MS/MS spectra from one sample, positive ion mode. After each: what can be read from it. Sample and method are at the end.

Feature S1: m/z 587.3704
55.054 14 C4H7+
69.070 12 C5H9+
81.070 21 C6H9+
93.070 11 C7H9+
95.085 15 C7H11+
105.070 14 C8H9+
107.085 24 C8H11+
109.101 19 C8H13+
117.070 15 C9H9+
119.085 10 C9H11+
121.101 10 C9H13+
126.022 20 C2H8NO3S+
133.101 14 C10H13+
143.085 23 C11H11+
145.101 24 C11H13+
147.116 18 C11H15+
157.100 10 C12H13+
159.117 20 C12H15+
171.115 10
173.133 9 C13H17+
213.164 13 C16H21+
253.194 29 C19H25+
255.210 11 C19H27+
335.272 31 C17H39N2O2S+
391.297 16 C20H43N2O3S+
516.312 100 C30H46NO4S+
534.322 39 C30H48NO5S+
552.330 20
Annotation: Ion C30H55N2O7S+, likely [M+NH4]+ of C30H51NO7S; structure open. RT 6.0 min.

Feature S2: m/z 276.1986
55.054 26 C4H7+
57.070 12 C4H9+
61.011 37 C2H5S+
67.054 12 C5H7+
69.070 28 C5H9+
71.085 7 C5H11+
73.028 4 C3H5O2+
79.054 8 C6H7+
81.070 16 C6H9+
83.085 29 C6H11+
91.066 6
93.070 13 C7H9+
95.085 17 C7H11+
97.065 8 C6H9O+
97.101 23 C7H13+
105.070 10 C8H9+
107.086 15 C8H11+
109.101 6 C8H13+
121.101 13 C9H13+
123.116 5 C9H15+
125.096 7 C8H13O+
133.101 5 C10H13+
134.096 21 C9H12N+
163.148 35 C12H19+
181.158 25 C12H21O+
199.169 11 C12H23O2+
259.172 100 C14H27O2S+
276.202 17
Annotation: C14H30NO2S+ fits the precursor and fragments; [M+H]+ of C14H29NO2S. Structure not assigned. RT 5.5 min.

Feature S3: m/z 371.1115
67.054 3 C5H7+
69.070 3 C5H9+
79.054 4 C6H7+
81.070 6 C6H9+
86.096 3
91.054 3 C7H7+
93.069 3 C7H9+
95.049 4 C6H7O+
95.085 4 C7H11+
107.085 3 C8H11+
109.101 4 C8H13+
119.085 4 C9H11+
121.101 3 C9H13+
134.036 5 C8H6O2+•
135.044 5 C8H7O2+
137.059 5 C8H9O2+
161.059 3 C10H9O2+
181.049 22 C9H9O4+
203.070 12 C12H11O3+
223.059 3 C11H11O5+
268.072 3 C16H12O4+•
283.095 5 C17H15O4+
296.067 4 C17H12O5+•
310.083 4 C18H14O5+•
311.091 31 C18H15O5+
328.093 6 C18H16O6+•
339.086 4 C19H15O6+
371.111 100 precursor
Annotation: Formula only (level 4): ion C20H19O7+; adduct uncertain. RT 4.8 min.

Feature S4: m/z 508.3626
56.050 4
95.085 3
100.076 100 C5H10NO+
101.060 8 C5H9O2+
105.070 3
118.086 12 C5H12NO2+
454.331 6 C29H44NO3+
472.341 18 C29H46NO4+
490.353 6 C29H48NO5+
508.366 3 precursor
Annotation: Ion C29H50NO6+, likely [M+H]+ of C29H49NO6; structure open. RT 5.3 min.

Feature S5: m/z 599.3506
70.065 100 C4H8N+
72.081 4 C4H10N+
83.060 5 C4H7N2+
84.044 10 C4H6NO+
84.081 73 C5H10N+
86.096 28 C5H12N+
101.071 8 C4H9N2O+
110.071 9 C5H8N3+
115.086 19 C5H11N2O+
116.070 11 C5H10NO2+
118.874 4
129.102 24 C6H13N2O+
132.102 7 C6H14NO2+
191.082 6 C10H11N2O2+
195.075 5 C9H11N2O3+
198.124 4
226.118 16 C10H16N3O3+
242.150 13 C11H20N3O3+
243.133 7 C11H19N2O4+
357.212 40 C16H29N4O5+
471.256 5 C20H35N6O7+
599.349 76 precursor
Annotation: Ion C26H47N8O8+, likely [M+H]+ of C26H46N8O8; structure open. Likely class: Polypeptides. RT 3.3 min.
Ranked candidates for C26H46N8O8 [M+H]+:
CC(C)CC(NC(=O)C(CCC(N)=O)NC(=O)C1CCCN1C(=O)C(CC(N)=O)NC(=O)C(N)CCCCN)C(=O)O (in silico) (7%)
CCC(C)C(NC(=O)C(CCC(N)=O)NC(=O)C1CCCN1C(=O)C(CC(N)=O)NC(=O)C(N)CCCCN)C(=O)O (in silico) (3%)
other (90%)

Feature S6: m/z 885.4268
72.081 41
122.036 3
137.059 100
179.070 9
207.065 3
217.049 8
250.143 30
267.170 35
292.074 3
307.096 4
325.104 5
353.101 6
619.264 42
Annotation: Not annotated. RT 5.1 min.

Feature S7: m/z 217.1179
56.050 8 C3H6N+
70.065 36 C4H8N+ pyrrolinium (proline/pyrrolidine immonium)
74.060 49 C3H8NO+
116.070 100 C5H10NO2+ (piece *N1CCCC1C(=O)O)
199.107 7 C9H15N2O3+
217.118 22 precursor
Annotation: Putatively H-thr-pro-oh (C9H16N2O4, [M+H]+): CC(O)C(N)C(=O)N1CCCC1C(=O)O. RT 1.1 min.

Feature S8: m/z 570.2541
70.065 14
72.081 8
84.081 8
86.096 15
110.071 4
120.081 7
129.070 6 C10H9+
131.086 5 C10H11+
159.080 12 C11H11O+
187.075 5 C12H11O2+
189.090 5 C12H13O2+
204.077 5
213.123 3
249.112 100 C14H17O4+
267.122 5 C14H19O5+
Annotation: Composition C27H40NO12+; not identified further. RT 4.3 min.

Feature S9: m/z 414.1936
67.054 10 C5H7+
69.070 12 C5H9+
70.065 8 C4H8N+
79.054 6 C6H7+
81.070 17 C6H9+
83.085 4 C6H11+
85.028 8 C4H5O2+
93.070 7 C7H9+
95.085 13 C7H11+
105.070 6 C8H9+
107.085 6 C8H11+
109.101 8 C8H13+
123.080 15 C8H11O+
126.022 29 C2H8NO3S+
131.086 7 C10H11+
132.010 4 C4H6NO2S+
133.101 5 C10H13+
139.111 5 C9H15O+
145.100 4
151.075 100 C9H11O2+
163.075 6 C10H11O2+
191.106 17 C12H15O2+
228.104 4 C11H18NO2S+
264.125 18 C11H22NO4S+
276.125 11 C12H22NO4S+
289.179 10 C18H25O3+
395.289 4
414.191 7 precursor
Annotation: Ion C20H32NO6S+, likely [M+H]+ of C20H31NO6S; structure open. RT 5.2 min.
Ranked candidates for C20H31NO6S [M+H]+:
Cc1c(O)cc2c(c1C)OC(C)(CCCC(C)C(=O)NCCS(=O)(=O)O)CC2 (in silico) (21%)
other (79%)

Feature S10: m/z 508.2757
56.050 8 C3H6N+
70.065 26 C4H8N+
72.081 19 C4H10N+
74.060 9 C3H8NO+
83.060 22 C4H7N2+
84.044 30 C4H6NO+
84.081 17 C5H10N+
86.096 100 C5H12N+
91.060 9
101.071 18 C4H9N2O+
110.071 15 C5H8N3+
112.076 8 C6H10NO+
120.081 46 C8H10N+
136.075 6 C8H10NO+
140.071 36 C7H10NO2+
161.148 6
166.086 14 C9H12NO2+
184.073 6
184.109 12 C8H14N3O2+
185.092 8 C8H13N2O3+
187.143 6 C9H19N2O2+
194.093 12 C9H12N3O2+
212.102 19 C9H14N3O3+
215.139 7 C10H19N2O3+
230.113 23 C9H16N3O4+
279.170 12 C15H23N2O3+
325.187 12 C15H25N4O4+
490.266 23 C24H36N5O6+
Annotation: Ion C24H38N5O7+, likely [M+H]+ of C24H37N5O7; structure open. RT 4.3 min.
Ranked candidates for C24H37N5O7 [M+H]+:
CC(C)CC(NC(=O)C(NC(=O)C(N)CCC(N)=O)C(C)O)C(=O)NC(Cc1ccccc1)C(=O)O (in silico) (18%)
other (82%)

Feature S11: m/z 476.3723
55.054 5 C4H7+
57.070 3 C4H9+
67.054 5 C5H7+
69.070 5 C5H9+
72.044 8 C3H6NO+
79.054 5 C6H7+
81.070 5 C6H9+
83.085 4 C6H11+
93.070 9 C7H9+
95.085 12 C7H11+
97.101 3 C7H13+
100.075 4 C5H10NO+
105.070 6 C8H9+
107.085 7 C8H11+
109.101 6 C8H13+
119.086 6 C9H11+
121.101 4 C9H13+
123.081 3 C8H11O+
131.085 3 C10H11+
135.116 3 C10H15+
149.096 5 C10H13O+
151.075 8 C9H11O2+
159.117 3 C12H15+
191.106 8 C12H15O2+
235.169 4 C15H23O2+
387.323 3
458.362 16 C29H48NO3+
476.372 100 precursor
Annotation: Composition C29H50NO4+; not identified further. RT 6.7 min.

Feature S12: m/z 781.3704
60.044 37 C2H6NO+
70.065 23 C4H8N+
84.044 46 C4H6NO+
84.081 12 C5H10N+
86.096 43 C5H12N+
101.071 24 C4H9N2O+
102.055 42 C4H8NO2+
117.066 25 C4H9N2O2+
120.081 100 C8H10N+
129.066 19 C5H9N2O2+
145.060 83 C5H9N2O3+
155.081 19 C7H11N2O2+
169.060 12 C7H9N2O3+
171.076 34 C7H11N2O3+
173.092 15 C7H13N2O3+
183.077 14 C8H11N2O3+
201.087 27 C8H13N2O4+
207.113 18 C11H15N2O2+
216.097 29 C8H14N3O4+
279.170 13 C15H23N2O3+
327.131 17
398.167 12
416.175 27
485.198 16
503.205 17 C14H31N8O12+
561.228 12
632.265 25 C28H38N7O10+
781.368 11 precursor
Annotation: Ion C34H53N8O13+, likely [M+H]+ of C34H52N8O13; structure open. RT 4.3 min.

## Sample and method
Sample origin: Mus musculus
Acquired on: Q Exactive
Run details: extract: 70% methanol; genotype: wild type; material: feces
Dataset: BAAT knockout mouse metabolome
